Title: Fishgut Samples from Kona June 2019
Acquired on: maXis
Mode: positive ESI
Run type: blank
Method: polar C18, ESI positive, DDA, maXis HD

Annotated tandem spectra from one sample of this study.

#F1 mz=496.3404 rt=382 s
86.0958:0.050 [C5H12N+] 104.1075:0.213 [C5H14NO+] 126.0213:0.071 184.0734:1.000 [C5H15NO4P+] 185.0774:0.109 437.2106:0.108 464.2863:0.059 496.3471:0.108
lysophosphatidylcholine; LPC 16:0; C24H50NO7P; [M+H]+. The spectrum gives chain length, not branching or attachment site.

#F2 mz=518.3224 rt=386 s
86.0954:0.058 [C5H12N+] 104.1063:0.346 [C5H14NO+] 146.9824:0.183 [C2H5NaO4P+] 148.0077:0.046 184.0760:0.038 313.2752:0.255 [C19H37O3+] 459.2483:1.000 [C21H41NaO7P+ (loss of C3H9N)] 460.2509:0.202 461.2542:0.051 486.2608:0.057 518.3241:0.107 [C24H50NNaO7P+ precursor]
Tentative: LPC 16:0 (C24H50NO7P, [M+Na]+). The spectrum gives chain length, not branching or attachment site. Compound class: lysophosphatidylcholine.

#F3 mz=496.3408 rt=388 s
86.0967:0.047 [C5H12N+] 104.1068:0.242 [C5H14NO+] 125.0002:0.065 [C2H6O4P+] 184.0735:1.000 [C5H15NO4P+] 185.0772:0.067 258.1100:0.032 313.2760:0.039 478.3303:0.044 [C24H49NO6P+ (loss of H2O)] 496.3398:0.106 [C24H51NO7P+ precursor]
Lipid: LPC 16:0 (C24H50NO7P, [M+H]+). Branching and the place of the chain on the backbone are not determined.

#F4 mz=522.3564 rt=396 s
86.0972:0.049 [C5H12N+] 104.1082:0.173 105.1092:0.031 124.9988:0.038 148.0053:0.059 184.0731:1.000 [C5H15NO4P+] 185.0760:0.065 339.2880:0.049 [C21H39O3+ (loss of C5H14NO4P)] 486.2610:0.038 504.3439:0.037 522.3540:0.137 [C26H53NO7P+ precursor]
Level 3: LPC 18:1 | C26H52NO7P | [M+H]+.

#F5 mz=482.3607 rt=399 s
86.0962:0.121 [C5H12N+] 104.1072:1.000 [C5H14NO+] 105.1110:0.116 124.9995:0.376 [C2H6O4P+] 166.0626:0.077 [C5H13NO3P+] 181.0243:0.073 184.0736:0.872 [C5H15NO4P+] 185.0757:0.062 240.0996:0.103 341.3059:0.050 480.3473:0.181 482.3606:0.311 [C24H53NO6P+ precursor]
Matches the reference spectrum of LPC O-16:0: C24H52NO6P, ion [M+H]+. Branching and the place of the chain on the backbone are not determined. (ether lysophosphatidylcholine)

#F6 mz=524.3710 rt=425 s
86.0965:0.072 [C5H12N+] 104.1072:0.204 [C5H14NO+] 124.9990:0.041 [C2H6O4P+] 184.0734:1.000 [C5H15NO4P+] 185.0770:0.042 341.3041:0.083 [C21H41O3+ (loss of C5H14NO4P)] 465.2368:0.119 506.3585:0.041 [C26H53NO6P+ (loss of H2O)] 524.3690:0.122 [C26H55NO7P+ precursor]
[M+H]+ of LPC 18:0, C26H54NO7P (rule-based lipid annotation). The spectrum gives chain length, not branching or attachment site.

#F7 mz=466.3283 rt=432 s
84.0795:0.087 [C5H10N+] 155.0107:0.072 [C3H8O5P+] 294.3148:1.000 [C20H40N+ (loss of C3H9O6P)] 295.3176:0.320 312.3258:0.182 [C20H42NO+ (loss of C3H7O5P)] 313.3308:0.087 368.3577:0.051 392.2872:0.049 448.3200:0.052 [C23H47NO5P+ (loss of H2O)] 449.3252:0.056 466.3277:0.114 [C23H49NO6P+ precursor]
Ion C23H49NO6P+, likely [M+H]+ of C23H48NO6P; structure open. Likely class: Glycerophospholipids. Estimated probability 0.98.
Possible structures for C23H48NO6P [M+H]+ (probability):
- CCCCCCCCC=CCCCCCCCCNCCOP(=O)(O)OCC(O)CO (in silico), p=9%
- not listed, p=91%

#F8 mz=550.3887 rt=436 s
104.1080:0.161 [C5H14NO+] 125.0041:0.036 184.0729:1.000 [C5H15NO4P+] 185.0751:0.041 207.9976:0.054 341.3065:0.101 [C21H41O3+] 367.3271:0.031 461.2692:0.095 488.2870:0.083 532.3699:0.108 548.2981:0.039 550.3843:0.194 [C28H57NO7P+ precursor]
LPC 20:1, C28H56NO7P, [M+H]+; lysophosphatidylcholine by its class-specific fragments. The chain is known only by its carbons and double bonds.

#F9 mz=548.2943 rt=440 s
86.0977:0.055 104.1068:0.218 [C5H14NO+] 120.9652:0.042 184.0736:1.000 185.0773:0.083 195.0022:0.062 [C3H9NaO6P+] 207.9976:0.152 [C3H8NNaO6P+] 341.3049:0.352 [C21H41O3+] 342.3076:0.108 367.3227:0.046 [C23H43O3+ (loss of CH5NNaO6P)] 381.3049:0.037 443.2546:0.132 444.2600:0.048 461.2626:0.448 462.2672:0.086 487.2799:0.099 [C23H45NaO7P+ (loss of CH3NO2)] 532.3708:0.040 548.2957:0.173 [C24H48NNaO9P+ precursor]
The ion is C24H48NNaO9P+. Likely class: Glycerophospholipids. Estimated probability 1.00.

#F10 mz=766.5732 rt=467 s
124.9978:0.033 184.0733:1.000 [C5H15NO4P+] 580.5072:0.267 581.5105:0.092 704.4997:0.100 [C41H71NO6P+ (loss of C3H10O)] 705.5101:0.035 706.5082:0.032 763.5651:0.102 764.5836:0.067 766.5703:0.075 [C44H81NO7P+ precursor]
[M+H]+ of PC O-36:5, C44H80NO7P (rule-based lipid annotation). Sum composition; the individual chains are not resolved.

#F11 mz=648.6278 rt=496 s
252.2706:0.107 264.2692:1.000 [C18H34N+] 265.2698:0.183 282.2784:0.171 [C18H36NO+] 612.6006:0.050 630.6163:0.044 [C42H80NO2+ (loss of H2O)]
[M+H]+ of Cer 18:1;O2/24:1, C42H81NO3 (rule-based lipid annotation). Double-bond positions are not determined.

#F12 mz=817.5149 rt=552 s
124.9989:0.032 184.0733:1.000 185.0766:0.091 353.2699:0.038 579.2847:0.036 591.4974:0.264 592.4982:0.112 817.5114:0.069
Not annotated.

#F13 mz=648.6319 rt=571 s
184.8891:0.043 252.2677:0.099 [C17H34N+] 264.2683:1.000 [C18H34N+] 265.2720:0.231 266.2801:0.035 282.2791:0.208 [C18H36NO+] 283.2850:0.040 630.6145:0.059 [C42H80NO2+ (loss of H2O)] 645.5996:0.059
[M+H]+ of Cer 18:1;O2/24:1, C42H81NO3 (rule-based lipid annotation).

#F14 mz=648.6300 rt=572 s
252.2682:0.097 [C17H34N+] 264.2689:1.000 [C18H34N+] 265.2728:0.239 282.2810:0.126 [C18H36NO+] 283.2787:0.072 591.4979:0.034 630.6182:0.049 [C42H80NO2+ (loss of H2O)] 645.5977:0.049
ceramide; Cer 18:1;O2/24:1; C42H81NO3; [M+H]+.

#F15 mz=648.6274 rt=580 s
252.2692:0.158 [C17H34N+] 264.2689:1.000 [C18H34N+] 265.2721:0.210 282.2797:0.200 [C18H36NO+] 283.2864:0.047 630.6199:0.083 [C42H80NO2+ (loss of H2O)] 631.6219:0.059
Level 3: Cer 18:1;O2/24:1 | C42H81NO3 | [M+H]+.

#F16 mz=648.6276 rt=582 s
252.2678:0.136 [C17H34N+] 264.2687:1.000 [C18H34N+] 265.2715:0.210 282.2794:0.149 [C18H36NO+] 630.6129:0.066 631.6201:0.033
[M+H]+ of Cer 18:1;O2/24:1, C42H81NO3 (rule-based lipid annotation). Double-bond positions are not determined.
